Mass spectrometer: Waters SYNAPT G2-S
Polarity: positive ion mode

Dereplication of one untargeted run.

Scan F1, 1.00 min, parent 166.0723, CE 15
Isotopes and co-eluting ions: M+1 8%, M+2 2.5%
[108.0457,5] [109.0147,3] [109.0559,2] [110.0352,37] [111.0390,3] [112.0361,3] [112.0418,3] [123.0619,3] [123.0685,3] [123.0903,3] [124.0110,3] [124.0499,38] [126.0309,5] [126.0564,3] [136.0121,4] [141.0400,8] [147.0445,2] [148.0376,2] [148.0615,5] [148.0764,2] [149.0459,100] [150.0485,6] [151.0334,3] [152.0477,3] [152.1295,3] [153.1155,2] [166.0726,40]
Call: C6H8N5O+; most likely C6H7N5O as [M+H]+. No structure assigned. Likely class: Imidazopyrimidines. Confidence 0.96.
Structure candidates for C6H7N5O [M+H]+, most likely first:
  1-Methylguanine, Cn1c(N)nc2nc[nH]c2c1=O: 0.28
  7-MeG, Cn1cnc2nc(N)nc(O)c21: 0.06
  2-amino-9-methanidyl-1,9-dihydropurin-9-ium-6-one, [CH2-][NH+]1C=Nc2c1nc(N)[nH]c2=O: 0.05
  something else: 0.61
Assigned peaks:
  m/z 110.0352 C4H4N3O+ loss of C2H4N2
  m/z 124.0499 C5H6N3O+ loss of CH2N2
  m/z 148.0615 C6H6N5+ loss of H2O
  m/z 149.0459 C6H5N4O+ loss of NH3
  m/z 166.0726 C6H8N5O+ (precursor)

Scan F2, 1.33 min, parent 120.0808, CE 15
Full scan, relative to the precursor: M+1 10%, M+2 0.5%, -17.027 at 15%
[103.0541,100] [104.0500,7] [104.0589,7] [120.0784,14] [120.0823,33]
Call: Ion formula C8H10N+; adduct and structure open. Confidence 1.00.
Assigned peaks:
  m/z 103.0541 C8H7+ loss of NH3
  m/z 104.0500 C7H6N+ loss of CH4

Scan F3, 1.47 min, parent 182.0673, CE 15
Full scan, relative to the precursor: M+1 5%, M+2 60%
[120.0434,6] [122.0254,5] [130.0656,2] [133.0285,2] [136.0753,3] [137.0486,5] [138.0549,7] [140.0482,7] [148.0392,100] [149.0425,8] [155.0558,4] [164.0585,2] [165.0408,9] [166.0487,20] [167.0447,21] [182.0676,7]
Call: C6H8N5O2+; most likely C6H7N5O2 as [M+H]+. No structure assigned. Confidence 0.86.
Assigned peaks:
  m/z 165.0408 C6H5N4O2+ loss of NH3
  m/z 182.0676 C6H8N5O2+ (precursor)

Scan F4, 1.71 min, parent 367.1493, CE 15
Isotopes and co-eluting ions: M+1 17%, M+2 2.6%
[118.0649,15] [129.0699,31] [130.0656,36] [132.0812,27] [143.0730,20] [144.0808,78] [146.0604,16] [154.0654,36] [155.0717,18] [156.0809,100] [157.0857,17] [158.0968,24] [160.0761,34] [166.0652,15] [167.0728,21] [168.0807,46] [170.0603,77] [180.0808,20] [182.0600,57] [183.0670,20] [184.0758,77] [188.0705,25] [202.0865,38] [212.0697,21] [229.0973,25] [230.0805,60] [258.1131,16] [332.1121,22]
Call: Level 3: C17H22N2O7 | [M+H]+ | 1-beta-D-Glucopyranosyl-L-tryptophan or isomer | NC(Cc1cn(C2OC(CO)C(O)C(O)C2O)c2ccccc12)C(=O)O. Compound class: Nucleosides, nucleotides, and analogues > Nucleoside and nucleotide analogues.
Assigned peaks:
  m/z 118.0649 C8H8N+
  m/z 129.0699 C10H9+
  m/z 130.0656 C9H8N+
  m/z 132.0812 C9H10N+
  m/z 144.0808 C10H10N+
  m/z 146.0604 C9H8NO+
  m/z 156.0809 C11H10N+
  m/z 158.0968 C11H12N+
  m/z 160.0761 C10H10NO+
  m/z 166.0652 C12H8N+
  m/z 168.0807 C12H10N+
  m/z 170.0603 C11H8NO+
  m/z 180.0808 C13H10N+
  m/z 182.0600 C12H8NO+
  m/z 184.0758 C12H10NO+
  m/z 188.0705 C11H10NO2+
  m/z 202.0865 C12H12NO2+
  m/z 229.0973 C13H13N2O2+
  m/z 230.0805 C13H12NO3+
  m/z 258.1131 C15H16NO3+
  m/z 332.1121 C17H18NO6+ loss of H2O + NH3

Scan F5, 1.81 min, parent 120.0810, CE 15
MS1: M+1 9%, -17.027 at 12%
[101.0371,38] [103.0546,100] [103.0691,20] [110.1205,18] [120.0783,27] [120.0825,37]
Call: Ion formula C8H10N+; adduct and structure open. Confidence 0.97.
Assigned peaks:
  m/z 103.0546 C8H7+ loss of NH3

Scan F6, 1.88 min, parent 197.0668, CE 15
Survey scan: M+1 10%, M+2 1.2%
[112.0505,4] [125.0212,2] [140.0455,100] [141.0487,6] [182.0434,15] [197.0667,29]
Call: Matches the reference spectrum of 1,7-dimethyluric acid. Formula C7H8N4O3, ion [M+H]+, structure Cn1c(=O)[nH]c2[nH]c(=O)n(C)c2c1=O. (Organoheterocyclic compounds > Imidazopyrimidines).
Assigned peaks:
  m/z 112.0505 C4H6N3O+ loss of C3H3NO2
  m/z 140.0455 C5H6N3O2+ loss of C2H3NO
  m/z 197.0667 C7H9N4O3+ (precursor)

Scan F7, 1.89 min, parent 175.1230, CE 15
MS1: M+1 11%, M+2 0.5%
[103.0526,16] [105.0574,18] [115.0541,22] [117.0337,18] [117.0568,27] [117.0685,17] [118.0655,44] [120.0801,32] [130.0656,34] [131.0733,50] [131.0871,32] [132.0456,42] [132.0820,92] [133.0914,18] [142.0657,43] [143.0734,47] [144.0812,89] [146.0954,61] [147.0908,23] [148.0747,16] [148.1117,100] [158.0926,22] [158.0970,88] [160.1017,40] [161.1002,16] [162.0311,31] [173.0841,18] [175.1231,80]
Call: Ion formula C11H15N2+; adduct and structure open. Confidence 0.99.
Assigned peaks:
  m/z 115.0541 C9H7+ loss of C2H8N2
  m/z 118.0655 C8H8N+ loss of C3H7N
  m/z 120.0801 C8H10N+ loss of C3H5N
  m/z 130.0656 C9H8N+ loss of C2H7N
  m/z 132.0820 C9H10N+ loss of C2H5N
  m/z 144.0812 C10H10N+ loss of CH5N
  m/z 146.0954 C10H12N+ loss of CH3N
  m/z 147.0908 C9H11N2+ loss of C2H4
  m/z 148.1117 C10H14N+ loss of HCN
  m/z 158.0970 C11H12N+ loss of NH3
  m/z 175.1231 C11H15N2+ (precursor)

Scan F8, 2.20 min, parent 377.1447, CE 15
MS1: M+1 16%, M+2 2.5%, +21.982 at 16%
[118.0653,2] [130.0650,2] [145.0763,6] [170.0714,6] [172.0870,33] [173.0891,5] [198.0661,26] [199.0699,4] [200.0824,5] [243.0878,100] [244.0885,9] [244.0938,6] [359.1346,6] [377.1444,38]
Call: [M+H]+ of Riboflavin (C17H20N4O6); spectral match. c12nc3cc(C)c(C)cc3n(CC(O)C(O)C(O)CO)c-1nc(=O)nc2O. Class: Organoheterocyclic compounds / Pteridines and derivatives.
Assigned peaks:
  m/z 172.0870 C10H10N3+
  m/z 198.0661 C11H8N3O+
  m/z 200.0824 C11H10N3O+
  m/z 359.1346 C17H19N4O5+ loss of H2O
  m/z 377.1444 C17H21N4O6+ (precursor)

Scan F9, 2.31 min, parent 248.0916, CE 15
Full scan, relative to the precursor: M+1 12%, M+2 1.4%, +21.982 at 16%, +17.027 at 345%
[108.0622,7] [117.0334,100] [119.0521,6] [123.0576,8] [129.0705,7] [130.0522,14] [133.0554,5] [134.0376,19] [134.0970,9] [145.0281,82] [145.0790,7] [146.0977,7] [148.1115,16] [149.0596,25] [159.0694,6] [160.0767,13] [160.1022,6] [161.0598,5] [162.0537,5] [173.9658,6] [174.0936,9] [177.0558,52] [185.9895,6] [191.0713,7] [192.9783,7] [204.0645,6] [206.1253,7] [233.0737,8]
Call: C13H14NO4+; most likely C13H13NO4 as [M+H]+. No structure assigned. Confidence 0.77.
Structure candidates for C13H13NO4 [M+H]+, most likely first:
  2-cyanoethyl (E)-3-(4-hydroxy-3-methoxyphenyl)prop-2-enoate, COc1cc(C=CC(=O)OCCC#N)ccc1O: 0.22
  C=CC(=O)NC(=O)C=Cc1ccc(O)c(OC)c1 (in silico): 0.04
  something else: 0.74
Assigned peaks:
  m/z 117.0334 C8H5O+
  m/z 129.0705 C10H9+
  m/z 134.0970 C9H12N+
  m/z 145.0281 C9H5O2+
  m/z 146.0977 C10H12N+
  m/z 148.1115 C10H14N+ loss of C3O4
  m/z 149.0596 C9H9O2+ loss of C4H5NO2
  m/z 160.0767 C10H10NO+ loss of C3H4O3
  m/z 161.0598 C10H9O2+ loss of C3H5NO2
  m/z 162.0537 C9H8NO2+ loss of C4H6O2
  m/z 177.0558 C10H9O3+ loss of C3H5NO
  m/z 191.0713 C11H11O3+ loss of C2H3NO
  m/z 204.0645 C11H10NO3+ loss of C2H4O

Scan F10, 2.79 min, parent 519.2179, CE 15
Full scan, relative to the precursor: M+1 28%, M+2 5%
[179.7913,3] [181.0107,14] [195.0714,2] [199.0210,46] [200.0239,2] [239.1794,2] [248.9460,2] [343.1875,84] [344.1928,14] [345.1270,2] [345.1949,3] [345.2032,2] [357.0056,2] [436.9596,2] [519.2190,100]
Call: C25H36NaO10+; most likely C25H36O10 as [M+Na]+. No structure assigned. Confidence 0.90.
Assigned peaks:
  m/z 181.0107 C6H6NaO5+
  m/z 199.0210 C6H8NaO6+
  m/z 343.1875 C19H28NaO4+
  m/z 519.2190 C25H36NaO10+ (precursor)

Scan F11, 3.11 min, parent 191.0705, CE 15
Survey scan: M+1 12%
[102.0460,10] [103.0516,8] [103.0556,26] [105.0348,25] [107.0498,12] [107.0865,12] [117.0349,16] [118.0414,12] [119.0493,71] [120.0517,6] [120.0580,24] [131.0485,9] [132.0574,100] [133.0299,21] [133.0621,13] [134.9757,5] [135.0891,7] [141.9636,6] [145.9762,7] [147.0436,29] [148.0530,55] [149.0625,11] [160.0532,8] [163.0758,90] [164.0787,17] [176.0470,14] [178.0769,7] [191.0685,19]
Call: Ion formula C11H11O3+; adduct and structure open. Confidence 1.00.
Assigned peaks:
  m/z 103.0556 C8H7+ loss of C3H4O3
  m/z 105.0348 C7H5O+ loss of C4H6O2
  m/z 107.0498 C7H7O+ loss of C4H4O2
  m/z 107.0865 C8H11+ loss of C3O3
  m/z 117.0349 C8H5O+ loss of C3H6O2
  m/z 119.0493 C8H7O+ loss of C3H4O2
  m/z 131.0485 C9H7O+ loss of C2H4O2
  m/z 133.0299 C8H5O2+ loss of C3H6O
  m/z 147.0436 C9H7O2+ loss of C2H4O
  m/z 163.0758 C10H11O2+ loss of CO
  m/z 191.0685 C11H11O3+ (precursor)

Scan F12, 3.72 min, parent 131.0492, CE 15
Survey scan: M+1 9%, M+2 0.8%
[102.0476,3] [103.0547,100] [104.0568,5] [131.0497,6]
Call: Ion formula C9H7O+; adduct and structure open. Confidence 0.99.
Structure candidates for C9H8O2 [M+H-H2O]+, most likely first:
  Cinnamic acid, O=C(O)C=Cc1ccccc1: 0.20
  something else: 0.80
Assigned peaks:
  m/z 103.0547 C8H7+ loss of CO
  m/z 131.0497 C9H7O+ (precursor)

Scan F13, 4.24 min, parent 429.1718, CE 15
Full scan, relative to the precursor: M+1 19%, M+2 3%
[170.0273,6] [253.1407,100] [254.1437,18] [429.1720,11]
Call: Ion formula C18H30NaO10+; adduct and structure open. Confidence 0.98.
Assigned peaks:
  m/z 253.1407 C12H22NaO4+
  m/z 429.1720 C18H30NaO10+ (precursor)

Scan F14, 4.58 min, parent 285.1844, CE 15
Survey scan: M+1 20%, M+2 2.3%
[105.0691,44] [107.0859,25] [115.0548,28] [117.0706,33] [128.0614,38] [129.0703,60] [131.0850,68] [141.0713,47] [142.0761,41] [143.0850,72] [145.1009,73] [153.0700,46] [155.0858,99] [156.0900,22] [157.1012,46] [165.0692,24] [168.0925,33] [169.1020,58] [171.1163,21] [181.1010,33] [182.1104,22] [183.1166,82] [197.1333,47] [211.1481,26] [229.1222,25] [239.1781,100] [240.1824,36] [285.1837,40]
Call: Ion formula C19H25O2+; adduct and structure open. Confidence 1.00.
Assigned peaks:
  m/z 105.0691 C8H9+
  m/z 107.0859 C8H11+
  m/z 115.0548 C9H7+
  m/z 117.0706 C9H9+
  m/z 129.0703 C10H9+
  m/z 131.0850 C10H11+
  m/z 141.0713 C11H9+
  m/z 143.0850 C11H11+
  m/z 145.1009 C11H13+
  m/z 153.0700 C12H9+
  m/z 155.0858 C12H11+
  m/z 157.1012 C12H13+
  m/z 169.1020 C13H13+
  m/z 171.1163 C13H15+
  m/z 181.1010 C14H13+
  m/z 183.1166 C14H15+
  m/z 197.1333 C15H17+ loss of C4H8O2
  m/z 211.1481 C16H19+ loss of C3H6O2
  m/z 229.1222 C15H17O2+ loss of C4H8
  m/z 239.1781 C18H23+ loss of CH2O2
  m/z 285.1837 C19H25O2+ (precursor)

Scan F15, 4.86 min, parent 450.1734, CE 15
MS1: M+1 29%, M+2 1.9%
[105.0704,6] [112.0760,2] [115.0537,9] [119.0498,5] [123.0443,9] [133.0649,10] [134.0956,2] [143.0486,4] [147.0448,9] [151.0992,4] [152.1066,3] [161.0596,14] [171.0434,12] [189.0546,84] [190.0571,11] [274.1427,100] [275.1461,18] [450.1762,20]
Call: C22H28NO9+; most likely C22H27NO9 as [M+H]+. No structure assigned. Likely class: Organooxygen compounds. Confidence 0.99.
Structure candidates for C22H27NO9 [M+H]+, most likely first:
  O=C(O)C1OC(Oc2cc(C=CC=CC(=O)N3CCCCC3)ccc2O)C(O)C(O)C1O: 0.17
  O=C(O)C1OC(Oc2ccc(C=CC=CC(=O)N3CCCCC3)cc2O)C(O)C(O)C1O (in silico): 0.06
  something else: 0.77
Assigned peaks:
  m/z 105.0704 C8H9+
  m/z 115.0537 C9H7+
  m/z 119.0498 C8H7O+
  m/z 123.0443 C7H7O2+
  m/z 133.0649 C9H9O+
  m/z 143.0486 C10H7O+
  m/z 147.0448 C9H7O2+
  m/z 161.0596 C10H9O2+
  m/z 171.0434 C11H7O2+
  m/z 189.0546 C11H9O3+
  m/z 274.1427 C16H20NO3+
  m/z 450.1762 C22H28NO9+ (precursor)

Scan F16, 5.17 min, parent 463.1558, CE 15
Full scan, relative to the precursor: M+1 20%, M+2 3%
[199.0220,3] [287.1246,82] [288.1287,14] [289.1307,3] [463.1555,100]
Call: C21H28NaO10+; most likely C21H28O10 as [M+Na]+. No structure assigned. Confidence 0.97.
Structure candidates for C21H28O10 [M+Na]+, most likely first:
  gamma-CEHC glucuronide, Cc1c(OC2OC(C(=O)O)C(O)C(O)C2O)cc2c(c1C)OC(C)(CCC(=O)O)CC2: 0.44
  something else: 0.56
Assigned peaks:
  m/z 287.1246 C15H20NaO4+
  m/z 463.1555 C21H28NaO10+ (precursor)

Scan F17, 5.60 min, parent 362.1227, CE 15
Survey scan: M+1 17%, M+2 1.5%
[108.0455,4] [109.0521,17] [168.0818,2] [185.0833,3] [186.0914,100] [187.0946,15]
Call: C18H20NO7+; most likely C18H19NO7 as [M+H]+. No structure assigned. Likely class: Organooxygen compounds. Confidence 0.98.
Structure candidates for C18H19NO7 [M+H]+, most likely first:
  O=C(O)C1OC(Oc2ccc(Nc3ccccc3)cc2)C(O)C(O)C1O (in silico): 0.19
  something else: 0.81
Assigned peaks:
  m/z 108.0455 C6H6NO+
  m/z 186.0914 C12H12NO+

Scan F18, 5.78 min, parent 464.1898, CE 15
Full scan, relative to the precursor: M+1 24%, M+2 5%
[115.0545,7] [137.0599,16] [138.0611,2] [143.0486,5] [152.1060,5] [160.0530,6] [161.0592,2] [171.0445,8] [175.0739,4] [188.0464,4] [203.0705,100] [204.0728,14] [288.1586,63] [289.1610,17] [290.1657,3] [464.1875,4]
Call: C23H30NO9+; most likely C23H29NO9 as [M+H]+. No structure assigned. Likely class: Organooxygen compounds. Confidence 0.95.
Structure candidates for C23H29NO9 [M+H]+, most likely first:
  COc1cc(C=CC=CC(=O)N2CCCCC2)ccc1OC1OC(C(=O)O)C(O)C(O)C1O (in silico): 0.21
  COc1ccc(C=CC=CC(=O)N2CCCCC2)cc1OC1OC(C(=O)O)C(O)C(O)C1O (in silico): 0.03
  something else: 0.76
Assigned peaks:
  m/z 115.0545 C9H7+
  m/z 137.0599 C8H9O2+
  m/z 143.0486 C10H7O+
  m/z 152.1060 C9H14NO+
  m/z 171.0445 C11H7O2+
  m/z 203.0705 C12H11O3+
  m/z 288.1586 C17H22NO3+
  m/z 464.1875 C23H30NO9+ (precursor)

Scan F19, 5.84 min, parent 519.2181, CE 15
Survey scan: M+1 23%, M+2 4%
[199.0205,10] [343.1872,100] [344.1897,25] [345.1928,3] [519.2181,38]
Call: C25H36NaO10+; most likely C25H36O10 as [M+Na]+. No structure assigned. Confidence 0.93.
Assigned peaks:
  m/z 199.0205 C6H8NaO6+
  m/z 343.1872 C19H28NaO4+
  m/z 519.2181 C25H36NaO10+ (precursor)

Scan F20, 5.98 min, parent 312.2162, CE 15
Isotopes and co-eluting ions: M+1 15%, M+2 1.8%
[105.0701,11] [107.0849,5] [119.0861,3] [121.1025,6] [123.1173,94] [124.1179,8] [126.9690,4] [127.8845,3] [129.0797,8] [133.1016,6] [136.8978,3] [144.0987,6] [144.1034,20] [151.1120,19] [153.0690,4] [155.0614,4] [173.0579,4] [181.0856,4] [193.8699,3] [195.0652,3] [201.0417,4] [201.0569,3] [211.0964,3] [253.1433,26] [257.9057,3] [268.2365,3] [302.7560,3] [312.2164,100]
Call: Ion formula C17H30NO4+; adduct and structure open. Confidence 0.93.
Structure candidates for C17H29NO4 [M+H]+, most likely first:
  CC(C)=CCCC(C)=CC(=O)OC(CC(=O)[O-])C[N+](C)(C)C: 0.22
  something else: 0.78
Assigned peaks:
  m/z 105.0701 C8H9+
  m/z 107.0849 C8H11+
  m/z 121.1025 C9H13+
  m/z 123.1173 C9H15+
  m/z 133.1016 C10H13+
  m/z 144.1034 C7H14NO2+
  m/z 151.1120 C10H15O+
  m/z 153.0690 C12H9+
  m/z 253.1433 C14H21O4+ loss of C3H9N
  m/z 312.2164 C17H30NO4+ (precursor)

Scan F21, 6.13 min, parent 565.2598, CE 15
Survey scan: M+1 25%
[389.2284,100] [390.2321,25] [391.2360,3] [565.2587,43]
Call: C27H42NaO11+; most likely C27H42O11 as [M+Na]+. No structure assigned. Likely class: Steroids and steroid derivatives. Confidence 0.99.
Structure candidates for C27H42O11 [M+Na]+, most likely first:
  Cortolone-3-glucuronide, CC12CC(OC3OC(C(=O)O)C(O)C(O)C3O)CCC1CCC1C2C(=O)CC2(C)C1CCC2(O)C(O)CO: 0.21
  CC12CCC(O)CC1CCC1C2C(O)CC2(C)C1CCC2(O)C(=O)COC1OC(C(=O)O)C(O)C(O)C1O: 0.11
  CC12CCC(OC3OC(C(=O)O)C(O)C(O)C3O)CC1CCC1C2C(O)CC2(C)C1CCC2(O)C(=O)CO: 0.08
  CC12CC(=O)C(OC3OC(C(=O)O)C(O)C(O)C3O)CC1CCC1C2C(O)CC2(C)C1CCC2(O)CCO: 0.05
  something else: 0.55
Assigned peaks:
  m/z 389.2284 C21H34NaO5+
  m/z 565.2587 C27H42NaO11+ (precursor)

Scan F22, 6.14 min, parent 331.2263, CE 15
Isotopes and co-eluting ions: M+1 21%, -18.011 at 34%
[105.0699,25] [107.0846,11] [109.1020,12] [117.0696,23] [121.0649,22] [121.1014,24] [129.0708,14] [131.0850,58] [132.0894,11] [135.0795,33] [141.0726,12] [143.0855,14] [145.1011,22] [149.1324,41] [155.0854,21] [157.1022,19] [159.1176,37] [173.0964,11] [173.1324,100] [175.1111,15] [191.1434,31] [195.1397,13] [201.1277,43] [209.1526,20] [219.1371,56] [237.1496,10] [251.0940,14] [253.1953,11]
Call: Ion formula C21H31O3+; adduct and structure open. Confidence 0.97.
Assigned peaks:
  m/z 105.0699 C8H9+
  m/z 107.0846 C8H11+
  m/z 109.1020 C8H13+
  m/z 117.0696 C9H9+
  m/z 121.0649 C8H9O+
  m/z 121.1014 C9H13+
  m/z 129.0708 C10H9+
  m/z 131.0850 C10H11+
  m/z 135.0795 C9H11O+
  m/z 143.0855 C11H11+
  m/z 145.1011 C11H13+
  m/z 149.1324 C11H17+
  m/z 155.0854 C12H11+
  m/z 157.1022 C12H13+
  m/z 159.1176 C12H15+
  m/z 173.0964 C12H13O+
  m/z 173.1324 C13H17+
  m/z 175.1111 C12H15O+
  m/z 191.1434 C13H19O+
  m/z 195.1397 C12H19O2+
  m/z 201.1277 C14H17O+
  m/z 209.1526 C13H21O2+
  m/z 219.1371 C14H19O2+
  m/z 237.1496 C14H21O3+ loss of C7H10
  m/z 253.1953 C19H25+ loss of C2H6O3

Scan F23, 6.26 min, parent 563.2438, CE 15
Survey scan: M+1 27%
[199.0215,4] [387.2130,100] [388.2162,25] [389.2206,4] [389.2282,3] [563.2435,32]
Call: C27H40NaO11+; most likely C27H40O11 as [M+Na]+. No structure assigned. Confidence 0.98.
Structure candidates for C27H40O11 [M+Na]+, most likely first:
  Tetrahydroaldosterone-3-glucuronide, CC12CCC(OC3OC(C(=O)O)C(O)C(O)C3O)CC1CCC1C2C2CC3(C(O)O2)C(C(=O)CO)CCC13: 0.16
  CC12CCC(O)CC1CCC1C2C(=O)CC2(C)C1CCC2(O)C(=O)COC1OC(C(=O)O)C(O)C(O)C1O: 0.12
  something else: 0.72
Assigned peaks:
  m/z 387.2130 C21H32NaO5+
  m/z 563.2435 C27H40NaO11+ (precursor)

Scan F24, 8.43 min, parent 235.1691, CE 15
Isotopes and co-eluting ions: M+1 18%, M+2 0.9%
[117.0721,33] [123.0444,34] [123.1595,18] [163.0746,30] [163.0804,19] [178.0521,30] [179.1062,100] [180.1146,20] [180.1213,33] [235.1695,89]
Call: Ion formula C15H23O2+; adduct and structure open. Confidence 0.97.
Assigned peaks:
  m/z 123.0444 C7H7O2+
  m/z 163.0746 C10H11O2+ loss of C5H12
  m/z 179.1062 C11H15O2+ loss of C4H8
  m/z 235.1695 C15H23O2+ (precursor)
